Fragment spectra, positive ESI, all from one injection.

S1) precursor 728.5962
264.2696 100 C18H34N+
520.5085 36 C34H66NO2+
710.5904 17 C42H80NO7+ loss of H2O
282.2801 13 C18H36NO+
252.2681 11 C17H34N+
548.5399 8 C36H70NO2+
502.5006 5 C34H64NO+
587.5302 4
538.5204 3
Result: [M+H]+ of HexCer 36:1;O2, C42H81NO8. tR 6.8 min.

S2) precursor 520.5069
520.5081 100 C34H66NO2+ precursor
264.2694 87 C18H34N+
282.2805 11 C18H36NO+
502.4966 9 C34H64NO+ loss of H2O
252.2695 8 C17H34N+
490.4975 3
Result: Composition C34H66NO2+; not identified further. Class: Sphingolipids. Possibly an in-source product of S1. tR 6.7 min.

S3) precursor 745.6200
745.6199 100 C42H86N2O6P+ precursor
184.0740 47 C5H15NO4P+
264.2699 30 C18H34N+
710.5891 25 C42H81NO5P+ loss of H2O + NH3
728.5567 19
520.5084 15 C34H66NO2+
548.5353 13
604.5364 5
587.5316 5
282.2810 4 C18H36NO+
530.5289 3 C36H68NO+
252.2702 2 C17H34N+
502.4959 2 C34H64NO+
538.5198 1
Result: [M+H]+ of SM 37:1;O2, C42H85N2O6P (rule-based lipid annotation). Only the total of carbons and double bonds is known. tR 6.8 min.

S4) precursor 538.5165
520.5076 100 C34H66NO2+ loss of H2O
264.2690 100 C18H34N+
538.5184 25 C34H68NO3+ precursor
282.2802 18 C18H36NO+
502.4977 17 C34H64NO+ loss of 2 H2O
252.2693 11 C17H34N+
490.4977 5 C33H64NO+ loss of CH4O2
256.2634 3
Result: Head-group and chain ions give ceramide: Cer 18:1;O2/16:0, C34H67NO3, [M+H]+. tR 6.7 min.

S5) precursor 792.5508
651.5297 100
792.5490 44 C45H79NO8P+ precursor
653.3925 33
653.8038 22
652.6117 19
653.0015 16
653.5875 12 C44H77O3+
341.3039 12 C21H41O3+
354.2785 10
649.4594 10 C38H66O6P+
653.2173 9
385.2730 9
790.0273 6
267.2673 5 C18H35O+
653.0359 5
482.3219 4 C23H49NO7P+
464.3120 4
310.3103 3
131.0860 2
787.6075 2
653.8305 2
Result: Level 3: PE 40:6 | C45H78NO8P | [M+H]+. tR 6.8 min.

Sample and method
Species: Mus musculus
Run details: sex: male; method: QTOF positive mode; material: retinal tissue; genotype: ABCA1/ABCG1 double knockout, RPE specific (Tyrosinase Cre); time: 1 year old
Study: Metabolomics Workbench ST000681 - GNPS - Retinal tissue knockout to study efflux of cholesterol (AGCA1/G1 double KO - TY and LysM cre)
